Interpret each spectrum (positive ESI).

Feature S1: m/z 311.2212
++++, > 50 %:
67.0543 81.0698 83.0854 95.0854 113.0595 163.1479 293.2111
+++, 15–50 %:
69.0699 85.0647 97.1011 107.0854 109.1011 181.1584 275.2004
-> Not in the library, but it fragments like FA 18:2;O offset by +13.9793 = +O -H2. So [M+H]+ of C18H30O4. The formula is firmer than the structure. Elutes at 6.1 min.
Annotated peaks: m/z 293.2111 C18H29O3+; m/z 275.2004 C18H27O2+; m/z 163.1479 C12H19+; m/z 113.0595 C6H9O2+; m/z 109.1011 C8H13+; m/z 107.0854 C8H11+; m/z 97.1011 C7H13+; m/z 95.0854 C7H11+; m/z 85.0647 C5H9O+; m/z 83.0854 C6H11+; m/z 81.0698 C6H9+; m/z 69.0699 C5H9+; m/z 67.0543 C5H7+

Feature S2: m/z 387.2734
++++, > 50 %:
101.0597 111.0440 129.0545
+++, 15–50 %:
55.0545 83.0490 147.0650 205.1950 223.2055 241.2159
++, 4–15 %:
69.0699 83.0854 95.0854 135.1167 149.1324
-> Ion C21H39O6+, likely [M+H]+ of C21H38O6; structure open. Elutes at 6.6 min.
Annotated peaks: m/z 241.2159 C15H29O2+; m/z 223.2055 C15H27O+; m/z 205.1950 C15H25+; m/z 149.1324 C11H17+; m/z 147.0650 C6H11O4+; m/z 135.1167 C10H15+; m/z 129.0545 C6H9O3+; m/z 111.0440 C6H7O2+; m/z 101.0597 C5H9O2+; m/z 95.0854 C7H11+; m/z 83.0854 C6H11+; m/z 83.0490 C5H7O+; m/z 69.0699 C5H9+; m/z 55.0545 C4H7+

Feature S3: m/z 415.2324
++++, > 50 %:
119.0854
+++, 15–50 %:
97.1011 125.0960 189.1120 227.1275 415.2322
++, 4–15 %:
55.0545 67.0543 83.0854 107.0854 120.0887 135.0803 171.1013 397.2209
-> Composition C21H35O8+; not identified further. Elutes at 5.8 min.
Annotated peaks: m/z 415.2322 precursor; m/z 397.2209 C21H33O7+; m/z 227.1275 C12H19O4+; m/z 189.1120 C9H17O4+; m/z 171.1013 C9H15O3+; m/z 135.0803 C9H11O+; m/z 125.0960 C8H13O+; m/z 119.0854 C9H11+; m/z 107.0854 C8H11+; m/z 97.1011 C7H13+; m/z 83.0854 C6H11+; m/z 67.0543 C5H7+; m/z 55.0545 C4H7+

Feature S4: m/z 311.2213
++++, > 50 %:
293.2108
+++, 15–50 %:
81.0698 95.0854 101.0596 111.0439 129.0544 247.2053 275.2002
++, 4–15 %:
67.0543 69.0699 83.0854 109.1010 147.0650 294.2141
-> Composition C18H31O4+; not identified further. Elutes at 6.3 min.
Annotated peaks: m/z 293.2108 C18H29O3+; m/z 275.2002 C18H27O2+; m/z 247.2053 C17H27O+; m/z 147.0650 C6H11O4+; m/z 129.0544 C6H9O3+; m/z 111.0439 C6H7O2+; m/z 109.1010 C8H13+; m/z 101.0596 C5H9O2+; m/z 95.0854 C7H11+; m/z 83.0854 C6H11+; m/z 81.0698 C6H9+; m/z 69.0699 C5H9+; m/z 67.0543 C5H7+

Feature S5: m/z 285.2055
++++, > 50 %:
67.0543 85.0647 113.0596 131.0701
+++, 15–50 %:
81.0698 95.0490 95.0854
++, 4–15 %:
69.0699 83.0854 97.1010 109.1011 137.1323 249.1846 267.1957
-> Composition C16H29O4+; not identified further. Elutes at 6.0 min.
Annotated peaks: m/z 267.1957 C16H27O3+; m/z 249.1846 C16H25O2+; m/z 137.1323 C10H17+; m/z 131.0701 C6H11O3+; m/z 113.0596 C6H9O2+; m/z 109.1011 C8H13+; m/z 97.1010 C7H13+; m/z 95.0854 C7H11+; m/z 95.0490 C6H7O+; m/z 85.0647 C5H9O+; m/z 83.0854 C6H11+; m/z 81.0698 C6H9+; m/z 69.0699 C5H9+; m/z 67.0543 C5H7+

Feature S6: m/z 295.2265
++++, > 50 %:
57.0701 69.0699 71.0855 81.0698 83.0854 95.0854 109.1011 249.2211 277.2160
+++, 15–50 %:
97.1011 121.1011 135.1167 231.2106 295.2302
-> Composition C18H31O3+; not identified further. Elutes at 6.5 min.
Annotated peaks: m/z 277.2160 C18H29O2+; m/z 249.2211 C17H29O+; m/z 231.2106 C17H27+; m/z 135.1167 C10H15+; m/z 121.1011 C9H13+; m/z 109.1011 C8H13+; m/z 97.1011 C7H13+; m/z 95.0854 C7H11+; m/z 83.0854 C6H11+; m/z 81.0698 C6H9+; m/z 71.0855 C5H11+; m/z 69.0699 C5H9+; m/z 57.0701 C4H9+

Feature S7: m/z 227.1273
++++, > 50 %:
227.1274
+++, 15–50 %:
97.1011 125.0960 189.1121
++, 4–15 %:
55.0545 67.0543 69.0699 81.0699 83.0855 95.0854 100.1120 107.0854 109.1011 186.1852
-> Composition C12H19O4+; not identified further. Elutes at 5.8 min.
Annotated peaks: m/z 227.1274 precursor; m/z 189.1121 C9H17O4+; m/z 125.0960 C8H13O+; m/z 109.1011 C8H13+; m/z 107.0854 C8H11+; m/z 97.1011 C7H13+; m/z 95.0854 C7H11+; m/z 83.0855 C6H11+; m/z 81.0699 C6H9+; m/z 69.0699 C5H9+; m/z 67.0543 C5H7+; m/z 55.0545 C4H7+

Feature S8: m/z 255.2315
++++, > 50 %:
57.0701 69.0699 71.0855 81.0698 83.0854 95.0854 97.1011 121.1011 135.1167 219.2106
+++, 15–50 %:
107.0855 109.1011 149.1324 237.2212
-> Composition C16H31O2+; not identified further. Elutes at 6.8 min.
Annotated peaks: m/z 237.2212 C16H29O+; m/z 219.2106 C16H27+; m/z 135.1167 C10H15+; m/z 121.1011 C9H13+; m/z 109.1011 C8H13+; m/z 107.0855 C8H11+; m/z 97.1011 C7H13+; m/z 95.0854 C7H11+; m/z 83.0854 C6H11+; m/z 81.0698 C6H9+; m/z 71.0855 C5H11+; m/z 69.0699 C5H9+; m/z 57.0701 C4H9+

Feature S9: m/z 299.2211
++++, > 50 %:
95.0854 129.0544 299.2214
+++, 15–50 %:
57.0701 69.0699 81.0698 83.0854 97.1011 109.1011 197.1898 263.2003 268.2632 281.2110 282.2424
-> Composition C17H31O4+; not identified further. Elutes at 5.9 min.
Annotated peaks: m/z 299.2214 precursor; m/z 281.2110 C17H29O3+; m/z 263.2003 C17H27O2+; m/z 197.1898 C13H25O+; m/z 129.0544 C6H9O3+; m/z 109.1011 C8H13+; m/z 97.1011 C7H13+; m/z 95.0854 C7H11+; m/z 83.0854 C6H11+; m/z 81.0698 C6H9+; m/z 69.0699 C5H9+; m/z 57.0701 C4H9+

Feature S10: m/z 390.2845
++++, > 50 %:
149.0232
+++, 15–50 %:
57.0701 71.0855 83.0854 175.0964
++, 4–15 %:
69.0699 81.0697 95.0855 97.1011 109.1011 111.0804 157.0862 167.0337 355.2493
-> Ion C20H40NO6+, likely [M+NH4]+ of C20H36O6; structure open. Elutes at 6.2 min.
Annotated peaks: m/z 175.0964 C8H15O4+; m/z 167.0337 C8H7O4+; m/z 157.0862 C8H13O3+; m/z 149.0232 C8H5O3+; m/z 111.0804 C7H11O+; m/z 109.1011 C8H13+; m/z 97.1011 C7H13+; m/z 95.0855 C7H11+; m/z 83.0854 C6H11+; m/z 81.0697 C6H9+; m/z 71.0855 C5H11+; m/z 69.0699 C5H9+; m/z 57.0701 C4H9+

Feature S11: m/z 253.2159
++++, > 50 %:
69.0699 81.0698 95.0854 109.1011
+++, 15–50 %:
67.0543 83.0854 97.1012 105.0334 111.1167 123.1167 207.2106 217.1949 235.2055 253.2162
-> Composition C16H29O2+; not identified further. Elutes at 6.8 min.
Annotated peaks: m/z 253.2162 precursor; m/z 235.2055 C16H27O+; m/z 217.1949 C16H25+; m/z 207.2106 C15H27+; m/z 123.1167 C9H15+; m/z 111.1167 C8H15+; m/z 109.1011 C8H13+; m/z 97.1012 C7H13+; m/z 95.0854 C7H11+; m/z 83.0854 C6H11+; m/z 81.0698 C6H9+; m/z 69.0699 C5H9+; m/z 67.0543 C5H7+

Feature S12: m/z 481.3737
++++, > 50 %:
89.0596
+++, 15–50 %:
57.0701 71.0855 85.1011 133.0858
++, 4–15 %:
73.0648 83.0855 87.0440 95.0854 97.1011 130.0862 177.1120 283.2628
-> Ion C25H53O8+, likely [M+H]+ of C25H52O8; structure open. Elutes at 6.9 min.
Chance of each structure for C25H52O8 [M+H]+: CCCCCCCCCCCOCCOCCOCCOCCOCCOCCOCCO 0.30; not listed 0.70
Annotated peaks: m/z 177.1120 C8H17O4+; m/z 133.0858 C6H13O3+; m/z 97.1011 C7H13+; m/z 95.0854 C7H11+; m/z 89.0596 C4H9O2+; m/z 87.0440 C4H7O2+; m/z 85.1011 C6H13+; m/z 83.0855 C6H11+; m/z 73.0648 C4H9O+; m/z 71.0855 C5H11+; m/z 57.0701 C4H9+

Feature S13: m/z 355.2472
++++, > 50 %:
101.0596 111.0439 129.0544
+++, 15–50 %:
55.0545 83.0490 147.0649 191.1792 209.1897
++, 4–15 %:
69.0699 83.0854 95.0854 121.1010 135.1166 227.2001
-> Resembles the [M+H-H2O]+ spectrum of 6,15-diketo-13,14-dihydroprostaglandinf1alpha (CCCCCC(=O)CCC1C(O)CC(O)C1CC(=O)CCCCC(=O)O, m/z 353.2323); the precursor differs by +H2. Ion formula C20H35O5+. The scaffold is a hypothesis. Elutes at 6.3 min.
Annotated peaks: m/z 209.1897 C14H25O+; m/z 191.1792 C14H23+; m/z 147.0649 C6H11O4+; m/z 135.1166 C10H15+; m/z 129.0544 C6H9O3+; m/z 121.1010 C9H13+; m/z 111.0439 C6H7O2+; m/z 101.0596 C5H9O2+; m/z 95.0854 C7H11+; m/z 83.0854 C6H11+; m/z 83.0490 C5H7O+; m/z 69.0699 C5H9+; m/z 55.0545 C4H7+

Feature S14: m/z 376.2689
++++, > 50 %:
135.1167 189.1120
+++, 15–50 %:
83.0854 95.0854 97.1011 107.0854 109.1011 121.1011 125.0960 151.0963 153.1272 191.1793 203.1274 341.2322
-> Ion C19H38NO6+, likely [M+NH4]+ of C19H34O6; structure open. Elutes at 5.8 min.
Annotated peaks: m/z 341.2322 C19H33O5+; m/z 203.1274 C10H19O4+; m/z 191.1793 C14H23+; m/z 189.1120 C9H17O4+; m/z 153.1272 C10H17O+; m/z 151.0963 C6H15O4+; m/z 135.1167 C10H15+; m/z 125.0960 C8H13O+; m/z 121.1011 C9H13+; m/z 109.1011 C8H13+; m/z 107.0854 C8H11+; m/z 97.1011 C7H13+; m/z 95.0854 C7H11+; m/z 83.0854 C6H11+

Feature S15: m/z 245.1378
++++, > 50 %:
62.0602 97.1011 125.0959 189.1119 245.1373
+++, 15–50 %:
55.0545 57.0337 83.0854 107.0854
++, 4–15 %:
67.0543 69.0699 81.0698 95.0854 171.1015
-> Composition C12H21O5+; not identified further. Elutes at 6.0 min.
Annotated peaks: m/z 245.1373 precursor; m/z 189.1119 C9H17O4+; m/z 171.1015 C9H15O3+; m/z 125.0959 C8H13O+; m/z 107.0854 C8H11+; m/z 97.1011 C7H13+; m/z 95.0854 C7H11+; m/z 83.0854 C6H11+; m/z 81.0698 C6H9+; m/z 69.0699 C5H9+; m/z 67.0543 C5H7+; m/z 57.0337 C3H5O+; m/z 55.0545 C4H7+

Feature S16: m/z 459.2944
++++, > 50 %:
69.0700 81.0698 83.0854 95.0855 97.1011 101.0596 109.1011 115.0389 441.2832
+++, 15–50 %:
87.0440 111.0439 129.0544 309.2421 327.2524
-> Ion C24H43O8+, likely [M+H]+ of C24H42O8; structure open. Elutes at 6.4 min.
Chance of each structure for C24H42O8 [M+H]+: 6-[12-(5-carboxypentanoyloxy)dodecoxy]-6-oxohexanoic acid, O=C(O)CCCCC(=O)OCCCCCCCCCCCCOC(=O)CCCCC(=O)O 0.18; not listed 0.82
Annotated peaks: m/z 441.2832 C24H41O7+; m/z 327.2524 C19H35O4+; m/z 309.2421 C19H33O3+; m/z 129.0544 C6H9O3+; m/z 115.0389 C5H7O3+; m/z 111.0439 C6H7O2+; m/z 109.1011 C8H13+; m/z 101.0596 C5H9O2+; m/z 97.1011 C7H13+; m/z 95.0855 C7H11+; m/z 87.0440 C4H7O2+; m/z 83.0854 C6H11+; m/z 81.0698 C6H9+; m/z 69.0700 C5H9+

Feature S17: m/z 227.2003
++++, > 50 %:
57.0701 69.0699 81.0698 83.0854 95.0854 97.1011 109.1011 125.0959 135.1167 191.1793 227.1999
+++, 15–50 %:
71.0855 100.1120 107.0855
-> Composition C14H27O2+; not identified further. Elutes at 6.3 min.
Annotated peaks: m/z 227.1999 precursor; m/z 191.1793 C14H23+; m/z 125.0959 C8H13O+; m/z 109.1011 C8H13+; m/z 107.0855 C8H11+; m/z 97.1011 C7H13+; m/z 95.0854 C7H11+; m/z 83.0854 C6H11+; m/z 81.0698 C6H9+; m/z 71.0855 C5H11+; m/z 69.0699 C5H9+; m/z 57.0701 C4H9+

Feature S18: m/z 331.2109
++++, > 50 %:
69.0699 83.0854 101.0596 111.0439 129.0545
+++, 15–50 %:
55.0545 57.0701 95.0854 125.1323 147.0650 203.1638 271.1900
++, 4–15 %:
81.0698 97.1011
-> Ion C17H31O6+, likely [M+H]+ of C17H30O6; structure open. Elutes at 5.8 min.
Annotated peaks: m/z 271.1900 C15H27O4+; m/z 203.1638 C11H23O3+; m/z 147.0650 C6H11O4+; m/z 129.0545 C6H9O3+; m/z 125.1323 C9H17+; m/z 111.0439 C6H7O2+; m/z 101.0596 C5H9O2+; m/z 97.1011 C7H13+; m/z 95.0854 C7H11+; m/z 83.0854 C6H11+; m/z 81.0698 C6H9+; m/z 69.0699 C5H9+; m/z 57.0701 C4H9+; m/z 55.0545 C4H7+

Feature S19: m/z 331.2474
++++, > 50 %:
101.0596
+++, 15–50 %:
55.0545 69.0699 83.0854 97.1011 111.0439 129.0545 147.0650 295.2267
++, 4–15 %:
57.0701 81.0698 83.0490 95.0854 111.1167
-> Ion C18H35O5+, likely [M+H]+ of C18H34O5; structure open. Elutes at 5.9 min.
Annotated peaks: m/z 295.2267 C18H31O3+; m/z 147.0650 C6H11O4+; m/z 129.0545 C6H9O3+; m/z 111.1167 C8H15+; m/z 111.0439 C6H7O2+; m/z 101.0596 C5H9O2+; m/z 97.1011 C7H13+; m/z 95.0854 C7H11+; m/z 83.0854 C6H11+; m/z 83.0490 C5H7O+; m/z 81.0698 C6H9+; m/z 69.0699 C5H9+; m/z 57.0701 C4H9+; m/z 55.0545 C4H7+

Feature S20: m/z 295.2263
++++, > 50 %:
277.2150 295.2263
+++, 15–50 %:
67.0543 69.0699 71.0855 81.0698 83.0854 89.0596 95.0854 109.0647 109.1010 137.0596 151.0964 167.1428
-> Ion C18H31O3+, likely [M+H]+ of C18H30O3; structure open. Elutes at 6.1 min.
Annotated peaks: m/z 295.2263 precursor; m/z 277.2150 C18H29O2+; m/z 167.1428 C11H19O+; m/z 137.0596 C8H9O2+; m/z 109.1010 C8H13+; m/z 109.0647 C7H9O+; m/z 95.0854 C7H11+; m/z 83.0854 C6H11+; m/z 81.0698 C6H9+; m/z 71.0855 C5H11+; m/z 69.0699 C5H9+; m/z 67.0543 C5H7+

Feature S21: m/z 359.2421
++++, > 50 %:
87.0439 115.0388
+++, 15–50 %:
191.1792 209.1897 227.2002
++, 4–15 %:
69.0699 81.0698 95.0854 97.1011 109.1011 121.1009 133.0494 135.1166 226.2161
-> Ion C19H35O6+, likely [M+H]+ of C19H34O6; structure open. Elutes at 6.2 min.
Annotated peaks: m/z 227.2002 C14H27O2+; m/z 209.1897 C14H25O+; m/z 191.1792 C14H23+; m/z 135.1166 C10H15+; m/z 133.0494 C5H9O4+; m/z 121.1009 C9H13+; m/z 115.0388 C5H7O3+; m/z 109.1011 C8H13+; m/z 97.1011 C7H13+; m/z 95.0854 C7H11+; m/z 87.0439 C4H7O2+; m/z 81.0698 C6H9+; m/z 69.0699 C5H9+

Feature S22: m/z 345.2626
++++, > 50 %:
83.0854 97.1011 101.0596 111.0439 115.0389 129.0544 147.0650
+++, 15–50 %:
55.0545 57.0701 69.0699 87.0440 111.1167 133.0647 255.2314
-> Ion C19H37O5+, likely [M+H]+ of C19H36O5; structure open. Elutes at 6.4 min.
Annotated peaks: m/z 255.2314 C16H31O2+; m/z 147.0650 C6H11O4+; m/z 133.0647 C9H9O+; m/z 129.0544 C6H9O3+; m/z 115.0389 C5H7O3+; m/z 111.1167 C8H15+; m/z 111.0439 C6H7O2+; m/z 101.0596 C5H9O2+; m/z 97.1011 C7H13+; m/z 87.0440 C4H7O2+; m/z 83.0854 C6H11+; m/z 69.0699 C5H9+; m/z 57.0701 C4H9+; m/z 55.0545 C4H7+

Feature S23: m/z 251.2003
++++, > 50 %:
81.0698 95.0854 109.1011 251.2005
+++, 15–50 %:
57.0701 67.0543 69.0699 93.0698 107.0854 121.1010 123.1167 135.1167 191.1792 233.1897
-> Composition C16H27O2+; not identified further. Class: Fatty Acyls. Elutes at 6.2 min.
Annotated peaks: m/z 251.2005 precursor; m/z 233.1897 C16H25O+; m/z 191.1792 C14H23+; m/z 135.1167 C10H15+; m/z 123.1167 C9H15+; m/z 121.1010 C9H13+; m/z 109.1011 C8H13+; m/z 107.0854 C8H11+; m/z 95.0854 C7H11+; m/z 93.0698 C7H9+; m/z 81.0698 C6H9+; m/z 69.0699 C5H9+; m/z 67.0543 C5H7+; m/z 57.0701 C4H9+

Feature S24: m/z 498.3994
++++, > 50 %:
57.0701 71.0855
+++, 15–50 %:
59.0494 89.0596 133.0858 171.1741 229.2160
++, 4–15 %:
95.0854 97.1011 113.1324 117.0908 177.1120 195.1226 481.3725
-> Ion C25H56NO8+, likely [M+NH4]+ of C25H52O8; structure open. Elutes at 6.8 min.
Chance of each structure for C25H52O8 [M+NH4]+: CCCCCCCCOCC(C)OCC(C)OCC(C)OCCOCCOCCOCCO (in silico) 0.11; CCCCC(CC)COCC(C)OCC(C)OCC(C)OCCOCCOCCOCCO (in silico) 0.03; not listed 0.86
Annotated peaks: m/z 481.3725 C25H53O8+; m/z 229.2160 C14H29O2+; m/z 195.1226 C8H19O5+; m/z 177.1120 C8H17O4+; m/z 171.1741 C11H23O+; m/z 133.0858 C6H13O3+; m/z 117.0908 C6H13O2+; m/z 113.1324 C8H17+; m/z 97.1011 C7H13+; m/z 95.0854 C7H11+; m/z 89.0596 C4H9O2+; m/z 71.0855 C5H11+; m/z 59.0494 C3H7O+; m/z 57.0701 C4H9+

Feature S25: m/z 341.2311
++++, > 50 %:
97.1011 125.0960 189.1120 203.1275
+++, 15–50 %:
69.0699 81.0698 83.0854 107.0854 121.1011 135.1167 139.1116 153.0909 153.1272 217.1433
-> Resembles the [M+H]+ spectrum of FA 18:2;O (m/z 297.2424); the precursor differs by +CO2. So [M+H]+ of C19H32O5. The scaffold is a hypothesis. Elutes at 5.8 min.
Annotated peaks: m/z 189.1120 C9H17O4+; m/z 153.1272 C10H17O+; m/z 153.0909 C9H13O2+; m/z 139.1116 C9H15O+; m/z 135.1167 C10H15+; m/z 125.0960 C8H13O+; m/z 121.1011 C9H13+; m/z 107.0854 C8H11+; m/z 97.1011 C7H13+; m/z 83.0854 C6H11+; m/z 81.0698 C6H9+; m/z 69.0699 C5H9+

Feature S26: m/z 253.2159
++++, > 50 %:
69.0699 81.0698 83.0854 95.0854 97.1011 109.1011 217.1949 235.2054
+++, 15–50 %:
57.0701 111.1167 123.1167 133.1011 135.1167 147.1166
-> Composition C16H29O2+; not identified further. Elutes at 6.4 min.
Annotated peaks: m/z 235.2054 C16H27O+; m/z 217.1949 C16H25+; m/z 135.1167 C10H15+; m/z 133.1011 C10H13+; m/z 123.1167 C9H15+; m/z 111.1167 C8H15+; m/z 109.1011 C8H13+; m/z 97.1011 C7H13+; m/z 95.0854 C7H11+; m/z 83.0854 C6H11+; m/z 81.0698 C6H9+; m/z 69.0699 C5H9+; m/z 57.0701 C4H9+

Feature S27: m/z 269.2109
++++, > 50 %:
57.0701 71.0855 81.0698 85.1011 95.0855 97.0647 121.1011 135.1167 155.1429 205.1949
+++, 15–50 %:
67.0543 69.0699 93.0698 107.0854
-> Level 3: related to the [M+H-H2O]+ ion of 8-hydroxy-8-(3-octyloxiran-2-yl)octanoic acid, CCCCCCCCC1OC1C(O)CCCCCCC(=O)O, with -C2H4 (-28.0313 Da). That gives C16H29O3+. Treat the relationship as a lead only. Elutes at 6.6 min.
Annotated peaks: m/z 205.1949 C15H25+; m/z 155.1429 C10H19O+; m/z 135.1167 C10H15+; m/z 121.1011 C9H13+; m/z 107.0854 C8H11+; m/z 97.0647 C6H9O+; m/z 95.0855 C7H11+; m/z 93.0698 C7H9+; m/z 85.1011 C6H13+; m/z 81.0698 C6H9+; m/z 71.0855 C5H11+; m/z 69.0699 C5H9+; m/z 67.0543 C5H7+; m/z 57.0701 C4H9+

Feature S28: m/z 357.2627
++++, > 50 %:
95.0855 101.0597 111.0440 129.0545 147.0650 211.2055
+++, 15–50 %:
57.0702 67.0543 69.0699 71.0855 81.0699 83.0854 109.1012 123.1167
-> Tentative composition C20H37O5+. Elutes at 6.9 min.
Annotated peaks: m/z 211.2055 C14H27O+; m/z 147.0650 C6H11O4+; m/z 129.0545 C6H9O3+; m/z 123.1167 C9H15+; m/z 111.0440 C6H7O2+; m/z 109.1012 C8H13+; m/z 101.0597 C5H9O2+; m/z 95.0855 C7H11+; m/z 83.0854 C6H11+; m/z 81.0699 C6H9+; m/z 71.0855 C5H11+; m/z 69.0699 C5H9+; m/z 67.0543 C5H7+; m/z 57.0702 C4H9+

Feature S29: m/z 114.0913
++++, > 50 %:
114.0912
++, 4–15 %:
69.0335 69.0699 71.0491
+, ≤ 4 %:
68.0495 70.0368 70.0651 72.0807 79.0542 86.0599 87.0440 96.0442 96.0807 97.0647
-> Composition C6H12NO+; not identified further. Elutes at 6.4 min.
Annotated peaks: m/z 114.0912 precursor; m/z 97.0647 C6H9O+; m/z 96.0807 C6H10N+; m/z 86.0599 C4H8NO+; m/z 79.0542 C6H7+; m/z 72.0807 C4H10N+; m/z 71.0491 C4H7O+; m/z 70.0651 C4H8N+; m/z 69.0699 C5H9+; m/z 69.0335 C4H5O+; m/z 68.0495 C4H6N+

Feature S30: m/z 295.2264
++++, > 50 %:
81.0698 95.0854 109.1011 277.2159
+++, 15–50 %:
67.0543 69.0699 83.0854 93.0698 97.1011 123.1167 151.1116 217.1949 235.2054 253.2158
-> Composition C18H31O3+; not identified further. Elutes at 6.9 min.
Annotated peaks: m/z 277.2159 C18H29O2+; m/z 253.2158 C16H29O2+; m/z 235.2054 C16H27O+; m/z 217.1949 C16H25+; m/z 151.1116 C10H15O+; m/z 123.1167 C9H15+; m/z 109.1011 C8H13+; m/z 97.1011 C7H13+; m/z 95.0854 C7H11+; m/z 93.0698 C7H9+; m/z 83.0854 C6H11+; m/z 81.0698 C6H9+; m/z 69.0699 C5H9+; m/z 67.0543 C5H7+

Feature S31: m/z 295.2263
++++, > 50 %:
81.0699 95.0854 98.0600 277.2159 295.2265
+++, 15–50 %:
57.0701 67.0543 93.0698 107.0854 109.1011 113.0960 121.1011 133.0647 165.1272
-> Composition C18H31O3+; not identified further. Elutes at 5.7 min.
Annotated peaks: m/z 295.2265 precursor; m/z 277.2159 C18H29O2+; m/z 165.1272 C11H17O+; m/z 133.0647 C9H9O+; m/z 121.1011 C9H13+; m/z 113.0960 C7H13O+; m/z 109.1011 C8H13+; m/z 107.0854 C8H11+; m/z 95.0854 C7H11+; m/z 93.0698 C7H9+; m/z 81.0699 C6H9+; m/z 67.0543 C5H7+; m/z 57.0701 C4H9+

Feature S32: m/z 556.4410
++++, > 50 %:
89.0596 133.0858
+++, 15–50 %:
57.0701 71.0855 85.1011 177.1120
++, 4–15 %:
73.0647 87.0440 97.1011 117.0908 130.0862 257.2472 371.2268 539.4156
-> Composition C28H62NO9+; not identified further. Elutes at 6.7 min.
Annotated peaks: m/z 539.4156 C28H59O9+; m/z 371.2268 C16H35O9+; m/z 257.2472 C16H33O2+; m/z 177.1120 C8H17O4+; m/z 133.0858 C6H13O3+; m/z 117.0908 C6H13O2+; m/z 97.1011 C7H13+; m/z 89.0596 C4H9O2+; m/z 87.0440 C4H7O2+; m/z 85.1011 C6H13+; m/z 73.0647 C4H9O+; m/z 71.0855 C5H11+; m/z 57.0701 C4H9+

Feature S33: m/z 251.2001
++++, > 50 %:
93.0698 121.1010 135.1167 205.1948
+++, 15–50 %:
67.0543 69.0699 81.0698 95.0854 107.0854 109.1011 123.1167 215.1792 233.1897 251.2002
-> Composition C16H27O2+; not identified further. Elutes at 6.6 min.
Annotated peaks: m/z 251.2002 precursor; m/z 233.1897 C16H25O+; m/z 215.1792 C16H23+; m/z 205.1948 C15H25+; m/z 135.1167 C10H15+; m/z 123.1167 C9H15+; m/z 121.1010 C9H13+; m/z 109.1011 C8H13+; m/z 107.0854 C8H11+; m/z 95.0854 C7H11+; m/z 93.0698 C7H9+; m/z 81.0698 C6H9+; m/z 69.0699 C5H9+; m/z 67.0543 C5H7+

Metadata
Source given for the study: built environment
Instrument: Q Exactive
Setting: office building
Surface location: stair_handrail
Material: metal surface swab
Extract: 50% ethanol
Method: C18 positive ESI Q Exactive Plus
Dataset: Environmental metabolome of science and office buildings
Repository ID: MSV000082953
